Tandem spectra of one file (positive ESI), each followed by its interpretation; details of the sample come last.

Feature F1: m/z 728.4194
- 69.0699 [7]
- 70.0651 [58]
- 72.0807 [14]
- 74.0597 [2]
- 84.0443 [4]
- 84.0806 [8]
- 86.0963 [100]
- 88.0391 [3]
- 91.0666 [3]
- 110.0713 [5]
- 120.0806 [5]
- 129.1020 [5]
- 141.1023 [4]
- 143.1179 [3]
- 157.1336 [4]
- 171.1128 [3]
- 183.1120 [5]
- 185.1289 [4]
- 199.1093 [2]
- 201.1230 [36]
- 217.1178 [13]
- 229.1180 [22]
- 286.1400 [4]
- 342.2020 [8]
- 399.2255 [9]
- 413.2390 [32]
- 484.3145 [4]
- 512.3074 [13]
Ion C33H58N7O11+, likely [M+H]+ of C33H57N7O11; structure open. Likely class: Polypeptides. (p = 0.95). It comes off at 4.4 min.
Peak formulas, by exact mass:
- 69.0699 = C5H9+
- 70.0651 = C4H8N+
- 72.0807 = C4H10N+
- 84.0443 = C4H6NO+
- 84.0806 = C5H10N+
- 86.0963 = C5H12N+
- 110.0713 = C5H8N3+
- 120.0806 = C8H10N+
- 129.1020 = C6H13N2O+
- 183.1120 = C9H15N2O2+
- 201.1230 = C9H17N2O3+
- 217.1178 = C9H17N2O4+
- 229.1180 = C10H17N2O4+
- 342.2020 = C16H28N3O5+

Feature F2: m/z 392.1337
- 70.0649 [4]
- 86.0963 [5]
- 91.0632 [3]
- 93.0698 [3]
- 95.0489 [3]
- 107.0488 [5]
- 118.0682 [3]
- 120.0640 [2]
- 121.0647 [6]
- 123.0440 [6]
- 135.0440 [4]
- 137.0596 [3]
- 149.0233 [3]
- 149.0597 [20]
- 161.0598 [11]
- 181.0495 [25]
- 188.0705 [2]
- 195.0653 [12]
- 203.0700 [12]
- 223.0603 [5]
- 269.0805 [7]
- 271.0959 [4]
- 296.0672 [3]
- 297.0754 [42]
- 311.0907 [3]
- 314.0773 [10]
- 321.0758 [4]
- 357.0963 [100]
The ion is C19H22NO8+. (p = 0.96). It comes off at 4.4 min.
Peak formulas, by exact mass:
- 107.0488 = C7H7O+
- 121.0647 = C8H9O+
- 123.0440 = C7H7O2+
- 149.0597 = C9H9O2+
- 161.0598 = C10H9O2+
- 181.0495 = C9H9O4+
- 195.0653 = C10H11O4+
- 203.0700 = C12H11O3+
- 223.0603 = C11H11O5+
- 269.0805 = C16H13O4+
- 297.0754 = C17H13O5+ (loss of C2H9NO3)
- 314.0773 = C17H14O6+•
- 321.0758 = C19H13O5+ (loss of H9NO3)
- 357.0963 = C19H17O7+ (loss of H2O + NH3)

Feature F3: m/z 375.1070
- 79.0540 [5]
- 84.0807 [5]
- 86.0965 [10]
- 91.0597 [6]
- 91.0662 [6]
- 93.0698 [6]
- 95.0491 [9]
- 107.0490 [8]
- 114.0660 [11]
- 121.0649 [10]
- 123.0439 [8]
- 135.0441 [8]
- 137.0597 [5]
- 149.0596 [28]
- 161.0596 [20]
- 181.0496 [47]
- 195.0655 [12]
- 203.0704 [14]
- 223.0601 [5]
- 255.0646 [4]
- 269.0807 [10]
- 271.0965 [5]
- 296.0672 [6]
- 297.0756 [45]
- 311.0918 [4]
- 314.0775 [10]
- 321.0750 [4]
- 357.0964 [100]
Ion C19H19O8+, likely [M+H]+ of C19H18O8; structure open. (p = 0.83). It comes off at 4.4 min.
Peak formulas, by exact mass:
- 79.0540 = C6H7+
- 93.0698 = C7H9+
- 95.0491 = C6H7O+
- 107.0490 = C7H7O+
- 121.0649 = C8H9O+
- 123.0439 = C7H7O2+
- 135.0441 = C8H7O2+
- 137.0597 = C8H9O2+
- 149.0596 = C9H9O2+
- 161.0596 = C10H9O2+
- 181.0496 = C9H9O4+
- 195.0655 = C10H11O4+
- 203.0704 = C12H11O3+
- 223.0601 = C11H11O5+
- 255.0646 = C15H11O4+
- 269.0807 = C16H13O4+
- 271.0965 = C16H15O4+
- 297.0756 = C17H13O5+ (loss of C2H6O3)
- 311.0918 = C18H15O5+ (loss of CH2O2 + H2O)
- 314.0775 = C17H14O6+•
- 357.0964 = C19H17O7+ (loss of H2O)

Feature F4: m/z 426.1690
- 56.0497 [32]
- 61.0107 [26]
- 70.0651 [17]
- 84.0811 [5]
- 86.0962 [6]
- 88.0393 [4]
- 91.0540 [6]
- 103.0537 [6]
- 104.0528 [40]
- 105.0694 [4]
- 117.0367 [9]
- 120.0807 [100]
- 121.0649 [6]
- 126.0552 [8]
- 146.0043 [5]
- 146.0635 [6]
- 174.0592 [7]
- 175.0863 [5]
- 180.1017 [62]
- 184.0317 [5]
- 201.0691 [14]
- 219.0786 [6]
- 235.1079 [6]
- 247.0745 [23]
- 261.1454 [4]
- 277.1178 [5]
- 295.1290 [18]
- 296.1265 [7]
Ion C19H28N3O6S+, likely [M+H]+ of C19H27N3O6S; structure open. (p = 0.99). It comes off at 4.4 min.
Chance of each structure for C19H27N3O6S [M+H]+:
- COC(=O)C(Cc1ccccc1)NC(=O)C(CC(=O)O)NC(=O)C(N)CCSC (in silico): 0.21
- not listed: 0.79
Peak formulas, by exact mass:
- 56.0497 = C3H6N+
- 61.0107 = C2H5S+
- 70.0651 = C4H8N+
- 84.0811 = C5H10N+
- 86.0962 = C5H12N+
- 88.0393 = C3H6NO2+
- 91.0540 = C7H7+
- 103.0537 = C8H7+
- 104.0528 = C4H10NS+
- 105.0694 = C8H9+
- 117.0367 = C5H9OS+
- 120.0807 = C8H10N+
- 121.0649 = C8H9O+
- 126.0552 = C6H8NO2+
- 146.0635 = C6H12NOS+
- 174.0592 = C7H12NO2S+
- 175.0863 = C10H11N2O+
- 180.1017 = C10H14NO2+
- 235.1079 = C12H15N2O3+
- 261.1454 = C11H21N2O5+
- 277.1178 = C14H17N2O4+
- 295.1290 = C14H19N2O5+
- 296.1265 = C10H22N3O5S+

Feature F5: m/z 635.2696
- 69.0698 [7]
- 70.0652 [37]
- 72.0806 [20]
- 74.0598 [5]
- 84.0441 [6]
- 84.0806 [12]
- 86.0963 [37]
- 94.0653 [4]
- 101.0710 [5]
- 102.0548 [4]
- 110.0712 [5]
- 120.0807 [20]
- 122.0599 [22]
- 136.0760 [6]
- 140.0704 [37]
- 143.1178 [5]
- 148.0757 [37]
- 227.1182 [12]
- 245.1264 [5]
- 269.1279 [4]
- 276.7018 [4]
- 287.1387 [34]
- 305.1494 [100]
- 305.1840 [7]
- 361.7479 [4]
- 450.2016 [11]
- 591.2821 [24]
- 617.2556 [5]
Ion C33H39N4O9+, likely [M+H]+ of C33H38N4O9; structure open. (p = 0.93). It comes off at 4.4 min.
Peak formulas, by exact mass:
- 69.0698 = C5H9+
- 70.0652 = C4H8N+
- 72.0806 = C4H10N+
- 74.0598 = C3H8NO+
- 84.0441 = C4H6NO+
- 84.0806 = C5H10N+
- 86.0963 = C5H12N+
- 94.0653 = C6H8N+
- 101.0710 = C4H9N2O+
- 102.0548 = C4H8NO2+
- 110.0712 = C5H8N3+
- 120.0807 = C8H10N+
- 122.0599 = C7H8NO+
- 136.0760 = C8H10NO+
- 140.0704 = C7H10NO2+
- 143.1178 = C7H15N2O+
- 148.0757 = C9H10NO+
- 227.1182 = C14H15N2O+
- 287.1387 = C16H19N2O3+
- 305.1494 = C16H21N2O4+
- 450.2016 = C25H28N3O5+
- 591.2821 = C32H39N4O7+ (loss of CO2)

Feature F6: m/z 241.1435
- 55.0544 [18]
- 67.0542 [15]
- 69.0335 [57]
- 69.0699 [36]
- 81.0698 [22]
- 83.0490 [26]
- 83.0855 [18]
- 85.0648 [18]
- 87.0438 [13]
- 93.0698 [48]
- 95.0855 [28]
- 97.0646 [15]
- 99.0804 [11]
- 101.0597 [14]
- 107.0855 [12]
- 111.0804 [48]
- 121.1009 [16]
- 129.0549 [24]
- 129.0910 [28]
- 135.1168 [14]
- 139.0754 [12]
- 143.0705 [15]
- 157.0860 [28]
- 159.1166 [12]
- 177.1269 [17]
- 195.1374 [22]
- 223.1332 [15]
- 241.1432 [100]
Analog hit: FA 13:1;O2 | [M+H-H2O]+ | delta +13.9793 | +O -H2. Ion formula C13H21O4+. The link is tentative. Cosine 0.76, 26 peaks. It comes off at 4.5 min.
Peak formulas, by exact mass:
- 55.0544 = C4H7+
- 67.0542 = C5H7+
- 69.0335 = C4H5O+
- 69.0699 = C5H9+
- 81.0698 = C6H9+
- 83.0490 = C5H7O+
- 83.0855 = C6H11+
- 85.0648 = C5H9O+
- 87.0438 = C4H7O2+
- 93.0698 = C7H9+
- 95.0855 = C7H11+
- 97.0646 = C6H9O+
- 99.0804 = C6H11O+
- 101.0597 = C5H9O2+
- 107.0855 = C8H11+
- 111.0804 = C7H11O+
- 121.1009 = C9H13+
- 129.0549 = C6H9O3+
- 129.0910 = C7H13O2+
- 135.1168 = C10H15+
- 139.0754 = C8H11O2+
- 143.0705 = C7H11O3+ (loss of C6H10O)
- 177.1269 = C12H17O+ (loss of CH2O2 + H2O)
- 195.1374 = C12H19O2+ (loss of CH2O2)
- 241.1432 = C13H21O4+ precursor

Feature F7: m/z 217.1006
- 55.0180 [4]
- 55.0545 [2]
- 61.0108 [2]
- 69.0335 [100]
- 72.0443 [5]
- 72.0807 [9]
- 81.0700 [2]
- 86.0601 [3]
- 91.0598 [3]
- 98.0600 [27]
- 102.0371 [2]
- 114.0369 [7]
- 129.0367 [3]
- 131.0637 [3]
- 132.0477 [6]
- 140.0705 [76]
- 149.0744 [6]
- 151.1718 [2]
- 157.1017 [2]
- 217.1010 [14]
Ion formula probably C9H17N2O2S+. (p = 0.84). It comes off at 4.5 min.
Peak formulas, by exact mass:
- 69.0335 = C4H5O+
- 72.0443 = C3H6NO+
- 72.0807 = C4H10N+
- 98.0600 = C5H8NO+
- 114.0369 = C5H8NS+
- 132.0477 = C5H10NOS+ (loss of C4H7NO)
- 140.0705 = C7H10NO2+ (loss of C2H7NS)
- 149.0744 = C5H13N2OS+ (loss of C4H4O)
- 217.1010 = C9H17N2O2S+ precursor

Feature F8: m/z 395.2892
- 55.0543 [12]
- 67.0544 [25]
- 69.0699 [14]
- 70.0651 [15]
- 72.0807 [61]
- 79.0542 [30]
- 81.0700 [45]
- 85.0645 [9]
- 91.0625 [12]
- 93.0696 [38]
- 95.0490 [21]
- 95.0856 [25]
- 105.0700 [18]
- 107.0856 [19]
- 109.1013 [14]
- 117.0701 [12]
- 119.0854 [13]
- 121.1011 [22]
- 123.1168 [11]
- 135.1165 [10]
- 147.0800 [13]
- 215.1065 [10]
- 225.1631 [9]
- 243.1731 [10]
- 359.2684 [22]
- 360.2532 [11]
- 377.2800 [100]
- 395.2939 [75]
Unassigned. It comes off at 4.6 min.

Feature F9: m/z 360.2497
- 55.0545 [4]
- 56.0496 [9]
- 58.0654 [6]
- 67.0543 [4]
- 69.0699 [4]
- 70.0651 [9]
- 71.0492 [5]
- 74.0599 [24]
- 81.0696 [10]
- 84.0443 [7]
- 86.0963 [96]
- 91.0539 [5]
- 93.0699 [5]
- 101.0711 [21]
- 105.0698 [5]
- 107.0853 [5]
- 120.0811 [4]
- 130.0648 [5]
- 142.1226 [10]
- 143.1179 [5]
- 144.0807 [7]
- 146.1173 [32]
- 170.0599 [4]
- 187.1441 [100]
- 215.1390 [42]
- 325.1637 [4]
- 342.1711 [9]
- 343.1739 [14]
Ion C17H34N3O5+, likely [M+H]+ of C17H33N3O5; structure open. Likely class: Polypeptides. (p = 0.96). It comes off at 4.6 min.
Peak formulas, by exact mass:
- 56.0496 = C3H6N+
- 58.0654 = C3H8N+
- 67.0543 = C5H7+
- 70.0651 = C4H8N+
- 71.0492 = C4H7O+
- 74.0599 = C3H8NO+
- 81.0696 = C6H9+
- 84.0443 = C4H6NO+
- 86.0963 = C5H12N+
- 91.0539 = C7H7+
- 93.0699 = C7H9+
- 101.0711 = C4H9N2O+
- 105.0698 = C8H9+
- 107.0853 = C8H11+
- 120.0811 = C8H10N+
- 130.0648 = C9H8N+
- 142.1226 = C8H16NO+
- 143.1179 = C7H15N2O+
- 144.0807 = C10H10N+
- 146.1173 = C7H16NO2+
- 170.0599 = C11H8NO+
- 187.1441 = C9H19N2O2+
- 215.1390 = C10H19N2O3+

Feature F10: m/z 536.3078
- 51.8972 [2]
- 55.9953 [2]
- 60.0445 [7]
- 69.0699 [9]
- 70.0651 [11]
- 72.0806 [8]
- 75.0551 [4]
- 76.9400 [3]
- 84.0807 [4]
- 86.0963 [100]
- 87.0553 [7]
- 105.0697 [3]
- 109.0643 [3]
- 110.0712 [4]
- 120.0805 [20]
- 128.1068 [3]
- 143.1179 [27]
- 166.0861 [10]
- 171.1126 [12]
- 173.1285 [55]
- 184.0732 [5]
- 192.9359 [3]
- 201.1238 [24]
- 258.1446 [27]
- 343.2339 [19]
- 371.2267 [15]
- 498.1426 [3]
Ion C26H42N5O7+, likely [M+H]+ of C26H41N5O7; structure open. (p = 0.99). It comes off at 4.6 min.
Peak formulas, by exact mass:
- 60.0445 = C2H6NO+
- 69.0699 = C5H9+
- 70.0651 = C4H8N+
- 72.0806 = C4H10N+
- 75.0551 = C2H7N2O+
- 86.0963 = C5H12N+
- 87.0553 = C3H7N2O+
- 110.0712 = C5H8N3+
- 120.0805 = C8H10N+
- 143.1179 = C7H15N2O+
- 166.0861 = C9H12NO2+
- 171.1126 = C8H15N2O2+
- 173.1285 = C8H17N2O2+
- 201.1238 = C9H17N2O3+
- 258.1446 = C11H20N3O4+
- 343.2339 = C16H31N4O4+

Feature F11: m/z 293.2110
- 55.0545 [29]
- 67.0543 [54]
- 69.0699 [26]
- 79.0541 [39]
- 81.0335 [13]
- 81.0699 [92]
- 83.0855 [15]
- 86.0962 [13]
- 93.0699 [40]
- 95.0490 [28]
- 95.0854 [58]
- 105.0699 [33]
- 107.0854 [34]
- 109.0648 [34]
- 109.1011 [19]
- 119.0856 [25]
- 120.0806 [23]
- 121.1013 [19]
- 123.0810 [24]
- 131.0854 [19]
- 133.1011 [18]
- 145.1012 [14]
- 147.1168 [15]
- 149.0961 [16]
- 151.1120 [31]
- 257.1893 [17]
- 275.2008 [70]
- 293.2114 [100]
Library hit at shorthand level: FA 18:2;O3 | C18H32O5 | [M+H-2H2O]+. Only the carbons, unsaturation and extra oxygens of the chain are known. It comes off at 4.9 min.
Peak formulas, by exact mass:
- 55.0545 = C4H7+
- 67.0543 = C5H7+
- 69.0699 = C5H9+
- 79.0541 = C6H7+
- 81.0699 = C6H9+
- 83.0855 = C6H11+
- 93.0699 = C7H9+
- 95.0490 = C6H7O+
- 95.0854 = C7H11+
- 105.0699 = C8H9+
- 107.0854 = C8H11+
- 109.0648 = C7H9O+
- 109.1011 = C8H13+
- 119.0856 = C9H11+
- 121.1013 = C9H13+
- 123.0810 = C8H11O+
- 131.0854 = C10H11+
- 133.1011 = C10H13+
- 145.1012 = C11H13+
- 147.1168 = C11H15+
- 149.0961 = C10H13O+
- 151.1120 = C10H15O+
- 257.1893 = C18H25O+ (loss of 2 H2O)
- 275.2008 = C18H27O2+ (loss of H2O)
- 293.2114 = C18H29O3+ precursor

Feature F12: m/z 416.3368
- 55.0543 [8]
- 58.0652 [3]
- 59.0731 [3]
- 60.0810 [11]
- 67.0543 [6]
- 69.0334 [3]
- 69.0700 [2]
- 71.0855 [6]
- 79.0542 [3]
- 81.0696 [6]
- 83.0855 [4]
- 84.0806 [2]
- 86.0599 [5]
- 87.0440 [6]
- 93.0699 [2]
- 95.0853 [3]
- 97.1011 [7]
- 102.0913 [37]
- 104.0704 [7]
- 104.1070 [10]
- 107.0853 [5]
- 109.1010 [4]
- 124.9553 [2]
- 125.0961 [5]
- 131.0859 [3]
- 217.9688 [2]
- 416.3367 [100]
Ion formula probably C23H46NO5+. (p = 0.85). It comes off at 5.0 min.
Peak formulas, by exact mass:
- 55.0543 = C4H7+
- 58.0652 = C3H8N+
- 60.0810 = C3H10N+
- 67.0543 = C5H7+
- 69.0334 = C4H5O+
- 69.0700 = C5H9+
- 71.0855 = C5H11+
- 79.0542 = C6H7+
- 81.0696 = C6H9+
- 83.0855 = C6H11+
- 84.0806 = C5H10N+
- 86.0599 = C4H8NO+
- 87.0440 = C4H7O2+
- 93.0699 = C7H9+
- 95.0853 = C7H11+
- 97.1011 = C7H13+
- 102.0913 = C5H12NO+
- 104.0704 = C4H10NO2+
- 104.1070 = C5H14NO+
- 107.0853 = C8H11+
- 109.1010 = C8H13+
- 125.0961 = C8H13O+
- 131.0859 = C10H11+
- 416.3367 = C23H46NO5+ precursor

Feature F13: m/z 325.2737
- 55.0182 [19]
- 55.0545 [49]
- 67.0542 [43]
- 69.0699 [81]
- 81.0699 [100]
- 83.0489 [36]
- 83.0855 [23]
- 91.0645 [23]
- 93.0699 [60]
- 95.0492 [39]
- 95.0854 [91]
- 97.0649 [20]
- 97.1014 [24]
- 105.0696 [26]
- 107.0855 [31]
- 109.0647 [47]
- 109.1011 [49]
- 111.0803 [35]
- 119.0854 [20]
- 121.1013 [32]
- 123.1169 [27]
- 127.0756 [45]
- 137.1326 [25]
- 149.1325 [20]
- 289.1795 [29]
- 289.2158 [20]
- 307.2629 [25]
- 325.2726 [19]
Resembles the [M+H-H2O]+ spectrum of FA 18:1;O2 (m/z 297.2424); the precursor differs by +C2H4. Ion formula C20H37O3+. Treat the relationship as a lead only. It comes off at 5.2 min.
Peak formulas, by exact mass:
- 55.0545 = C4H7+
- 67.0542 = C5H7+
- 69.0699 = C5H9+
- 81.0699 = C6H9+
- 83.0489 = C5H7O+
- 83.0855 = C6H11+
- 93.0699 = C7H9+
- 95.0854 = C7H11+
- 97.0649 = C6H9O+
- 97.1014 = C7H13+
- 105.0696 = C8H9+
- 107.0855 = C8H11+
- 109.1011 = C8H13+
- 111.0803 = C7H11O+
- 119.0854 = C9H11+
- 121.1013 = C9H13+
- 123.1169 = C9H15+
- 137.1326 = C10H17+
- 149.1325 = C11H17+
- 307.2629 = C20H35O2+ (loss of H2O)
- 325.2726 = C20H37O3+ precursor

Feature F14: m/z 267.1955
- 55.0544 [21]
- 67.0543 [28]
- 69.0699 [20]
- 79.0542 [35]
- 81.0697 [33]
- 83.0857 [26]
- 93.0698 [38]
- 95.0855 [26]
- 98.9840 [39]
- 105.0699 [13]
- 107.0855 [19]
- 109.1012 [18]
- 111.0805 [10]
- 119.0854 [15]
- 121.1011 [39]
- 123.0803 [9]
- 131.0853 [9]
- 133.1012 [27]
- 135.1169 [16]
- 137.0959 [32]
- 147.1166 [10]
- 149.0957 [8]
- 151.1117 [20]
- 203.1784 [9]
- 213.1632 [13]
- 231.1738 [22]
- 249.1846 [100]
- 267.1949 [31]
The ion is C16H27O3+. (p = 1.00). It comes off at 5.5 min.
Peak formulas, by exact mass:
- 55.0544 = C4H7+
- 67.0543 = C5H7+
- 69.0699 = C5H9+
- 79.0542 = C6H7+
- 81.0697 = C6H9+
- 83.0857 = C6H11+
- 93.0698 = C7H9+
- 95.0855 = C7H11+
- 105.0699 = C8H9+
- 107.0855 = C8H11+
- 109.1012 = C8H13+
- 111.0805 = C7H11O+
- 119.0854 = C9H11+
- 121.1011 = C9H13+
- 123.0803 = C8H11O+
- 131.0853 = C10H11+
- 133.1012 = C10H13+
- 135.1169 = C10H15+
- 137.0959 = C9H13O+
- 147.1166 = C11H15+
- 149.0957 = C10H13O+
- 151.1117 = C10H15O+
- 213.1632 = C16H21+ (loss of 3 H2O)
- 231.1738 = C16H23O+ (loss of 2 H2O)
- 249.1846 = C16H25O2+ (loss of H2O)
- 267.1949 = C16H27O3+ precursor

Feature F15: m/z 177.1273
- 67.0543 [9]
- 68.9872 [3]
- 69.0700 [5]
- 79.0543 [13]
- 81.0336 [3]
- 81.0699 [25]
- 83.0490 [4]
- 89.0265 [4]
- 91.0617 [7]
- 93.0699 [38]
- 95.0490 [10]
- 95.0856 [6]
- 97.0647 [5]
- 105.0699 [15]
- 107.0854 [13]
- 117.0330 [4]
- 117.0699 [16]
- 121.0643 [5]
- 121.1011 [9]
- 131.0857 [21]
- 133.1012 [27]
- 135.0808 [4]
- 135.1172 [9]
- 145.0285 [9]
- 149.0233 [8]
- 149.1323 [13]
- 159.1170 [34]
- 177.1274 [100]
The ion is C12H17O+. (p = 1.00). It comes off at 5.6 min.
Peak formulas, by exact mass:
- 67.0543 = C5H7+
- 69.0700 = C5H9+
- 79.0543 = C6H7+ (loss of C6H10O)
- 81.0336 = C5H5O+ (loss of C7H12)
- 81.0699 = C6H9+ (loss of C6H8O)
- 83.0490 = C5H7O+ (loss of C7H10)
- 93.0699 = C7H9+ (loss of C5H8O)
- 95.0490 = C6H7O+ (loss of C6H10)
- 95.0856 = C7H11+ (loss of C5H6O)
- 97.0647 = C6H9O+ (loss of C6H8)
- 105.0699 = C8H9+ (loss of C4H8O)
- 107.0854 = C8H11+ (loss of C4H6O)
- 117.0699 = C9H9+ (loss of C3H8O)
- 121.0643 = C8H9O+ (loss of C4H8)
- 121.1011 = C9H13+ (loss of C3H4O)
- 131.0857 = C10H11+ (loss of C2H6O)
- 133.1012 = C10H13+ (loss of C2H4O)
- 135.0808 = C9H11O+ (loss of C3H6)
- 135.1172 = C10H15+ (loss of C2H2O)
- 149.1323 = C11H17+ (loss of CO)
- 159.1170 = C12H15+ (loss of H2O)
- 177.1274 = C12H17O+ precursor

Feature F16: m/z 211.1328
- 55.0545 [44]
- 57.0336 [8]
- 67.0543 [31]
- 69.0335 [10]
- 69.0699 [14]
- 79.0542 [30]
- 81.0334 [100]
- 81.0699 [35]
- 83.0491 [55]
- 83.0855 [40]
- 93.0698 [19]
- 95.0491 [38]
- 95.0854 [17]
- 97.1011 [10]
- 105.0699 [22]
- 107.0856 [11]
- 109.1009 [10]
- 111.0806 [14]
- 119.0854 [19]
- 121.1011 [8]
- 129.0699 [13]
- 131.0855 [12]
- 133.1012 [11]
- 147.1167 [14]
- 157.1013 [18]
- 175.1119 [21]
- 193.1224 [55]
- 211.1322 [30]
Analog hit: Dodecanedioic acid | O=C(O)CCCCCCCCCCC(=O)O | [M+H-H2O]+ | delta -2.0157 | -H2. That gives C12H19O3+. The scaffold is a hypothesis. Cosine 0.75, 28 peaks. It comes off at 5.9 min.
Peak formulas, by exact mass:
- 55.0545 = C4H7+
- 57.0336 = C3H5O+
- 67.0543 = C5H7+
- 69.0335 = C4H5O+
- 69.0699 = C5H9+
- 79.0542 = C6H7+
- 81.0334 = C5H5O+
- 81.0699 = C6H9+
- 83.0491 = C5H7O+
- 83.0855 = C6H11+
- 93.0698 = C7H9+
- 95.0491 = C6H7O+
- 95.0854 = C7H11+
- 97.1011 = C7H13+
- 105.0699 = C8H9+
- 107.0856 = C8H11+
- 109.1009 = C8H13+
- 111.0806 = C7H11O+
- 119.0854 = C9H11+ (loss of C3H8O3)
- 121.1011 = C9H13+ (loss of C3H6O3)
- 129.0699 = C10H9+ (loss of C2H10O3)
- 131.0855 = C10H11+ (loss of C2H8O3)
- 133.1012 = C10H13+ (loss of C2H6O3)
- 147.1167 = C11H15+ (loss of CH2O2 + H2O)
- 157.1013 = C12H13+ (loss of 3 H2O)
- 211.1322 = C12H19O3+ precursor

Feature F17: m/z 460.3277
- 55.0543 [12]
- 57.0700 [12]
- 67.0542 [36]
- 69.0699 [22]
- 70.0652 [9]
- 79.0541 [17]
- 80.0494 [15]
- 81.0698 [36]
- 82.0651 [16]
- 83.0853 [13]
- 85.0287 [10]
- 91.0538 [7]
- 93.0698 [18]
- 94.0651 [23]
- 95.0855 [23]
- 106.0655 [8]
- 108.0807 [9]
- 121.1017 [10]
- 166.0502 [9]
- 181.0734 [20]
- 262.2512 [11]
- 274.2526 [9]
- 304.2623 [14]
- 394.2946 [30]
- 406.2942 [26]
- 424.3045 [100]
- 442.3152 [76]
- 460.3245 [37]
The ion is C24H46NO7+. (p = 0.94). It comes off at 6.2 min.
Peak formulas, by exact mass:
- 55.0543 = C4H7+
- 57.0700 = C4H9+
- 67.0542 = C5H7+
- 69.0699 = C5H9+
- 70.0652 = C4H8N+
- 79.0541 = C6H7+
- 80.0494 = C5H6N+
- 81.0698 = C6H9+
- 82.0651 = C5H8N+
- 83.0853 = C6H11+
- 85.0287 = C4H5O2+
- 91.0538 = C7H7+
- 93.0698 = C7H9+
- 94.0651 = C6H8N+
- 95.0855 = C7H11+
- 106.0655 = C7H8N+
- 108.0807 = C7H10N+
- 121.1017 = C9H13+
- 166.0502 = C8H8NO3+
- 181.0734 = C9H11NO3+•
- 394.2946 = C23H40NO4+ (loss of CH6O3)
- 406.2942 = C24H40NO4+ (loss of 3 H2O)
- 424.3045 = C24H42NO5+ (loss of 2 H2O)
- 442.3152 = C24H44NO6+ (loss of H2O)
- 460.3245 = C24H46NO7+ precursor

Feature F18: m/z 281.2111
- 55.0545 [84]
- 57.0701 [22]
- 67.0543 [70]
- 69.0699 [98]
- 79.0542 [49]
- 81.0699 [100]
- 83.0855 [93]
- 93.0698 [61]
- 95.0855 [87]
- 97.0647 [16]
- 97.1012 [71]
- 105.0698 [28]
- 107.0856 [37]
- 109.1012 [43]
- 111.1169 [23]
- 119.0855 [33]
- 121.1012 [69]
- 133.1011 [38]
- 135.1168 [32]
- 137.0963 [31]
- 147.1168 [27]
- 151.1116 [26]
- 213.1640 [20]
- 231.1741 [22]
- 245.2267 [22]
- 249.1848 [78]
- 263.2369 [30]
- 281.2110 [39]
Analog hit: MG 16:1 | [M+H-H2O]+ | delta -30.0470 | -C2H6. That gives C17H29O3+. The scaffold is a hypothesis. It comes off at 6.2 min.
Peak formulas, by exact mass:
- 55.0545 = C4H7+
- 57.0701 = C4H9+
- 67.0543 = C5H7+
- 69.0699 = C5H9+
- 79.0542 = C6H7+
- 81.0699 = C6H9+
- 83.0855 = C6H11+
- 93.0698 = C7H9+
- 95.0855 = C7H11+
- 97.0647 = C6H9O+
- 97.1012 = C7H13+
- 105.0698 = C8H9+
- 107.0856 = C8H11+
- 109.1012 = C8H13+
- 111.1169 = C8H15+
- 119.0855 = C9H11+
- 121.1012 = C9H13+
- 133.1011 = C10H13+
- 135.1168 = C10H15+
- 137.0963 = C9H13O+
- 147.1168 = C11H15+
- 151.1116 = C10H15O+
- 281.2110 = C17H29O3+ precursor

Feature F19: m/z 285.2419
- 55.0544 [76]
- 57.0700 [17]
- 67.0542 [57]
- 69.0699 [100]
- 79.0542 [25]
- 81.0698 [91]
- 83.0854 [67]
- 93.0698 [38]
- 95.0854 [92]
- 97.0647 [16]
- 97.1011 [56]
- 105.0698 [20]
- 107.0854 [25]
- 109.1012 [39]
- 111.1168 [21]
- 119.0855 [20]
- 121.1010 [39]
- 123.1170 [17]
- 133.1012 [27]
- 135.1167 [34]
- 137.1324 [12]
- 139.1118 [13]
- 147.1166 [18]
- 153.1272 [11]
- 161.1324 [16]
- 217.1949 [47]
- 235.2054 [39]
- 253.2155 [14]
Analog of Methyl 12-hydroxyoctadecanoate (CCCCCCC(O)CCCCCCCCCCC(=O)OC); mass difference -30.0470, -C2H6. Formula C17H32O3, [M+H]+. Treat the relationship as a lead only. It comes off at 6.4 min.
Peak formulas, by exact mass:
- 55.0544 = C4H7+
- 57.0700 = C4H9+
- 67.0542 = C5H7+
- 69.0699 = C5H9+
- 79.0542 = C6H7+
- 81.0698 = C6H9+
- 83.0854 = C6H11+
- 93.0698 = C7H9+
- 95.0854 = C7H11+
- 97.0647 = C6H9O+
- 97.1011 = C7H13+
- 105.0698 = C8H9+
- 107.0854 = C8H11+
- 109.1012 = C8H13+
- 111.1168 = C8H15+
- 119.0855 = C9H11+
- 121.1010 = C9H13+
- 123.1170 = C9H15+
- 133.1012 = C10H13+
- 135.1167 = C10H15+
- 137.1324 = C10H17+
- 139.1118 = C9H15O+
- 147.1166 = C11H15+
- 153.1272 = C10H17O+
- 217.1949 = C16H25+ (loss of CH8O3)
- 235.2054 = C16H27O+ (loss of CH6O2)

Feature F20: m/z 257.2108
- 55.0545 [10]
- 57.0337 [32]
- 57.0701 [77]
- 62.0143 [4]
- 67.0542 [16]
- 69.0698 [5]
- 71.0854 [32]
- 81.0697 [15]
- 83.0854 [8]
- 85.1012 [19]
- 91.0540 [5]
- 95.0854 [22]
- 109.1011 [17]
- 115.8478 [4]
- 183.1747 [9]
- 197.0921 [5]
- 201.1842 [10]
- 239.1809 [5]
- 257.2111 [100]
The ion is C15H29O3+. (p = 1.00). It comes off at 6.6 min.
Peak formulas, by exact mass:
- 55.0545 = C4H7+
- 57.0337 = C3H5O+
- 57.0701 = C4H9+
- 67.0542 = C5H7+
- 69.0698 = C5H9+
- 71.0854 = C5H11+
- 81.0697 = C6H9+
- 83.0854 = C6H11+
- 85.1012 = C6H13+
- 91.0540 = C7H7+
- 95.0854 = C7H11+
- 109.1011 = C8H13+
- 183.1747 = C12H23O+ (loss of C3H6O2)
- 201.1842 = C12H25O2+ (loss of C3H4O)
- 257.2111 = C15H29O3+ precursor

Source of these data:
Organism: Mus musculus
MS platform: Q Exactive
Extract: 70% methanol
Genotype: heterozygous Baat knockout
Material: feces
Study: BAAT knockout mouse metabolome
Repository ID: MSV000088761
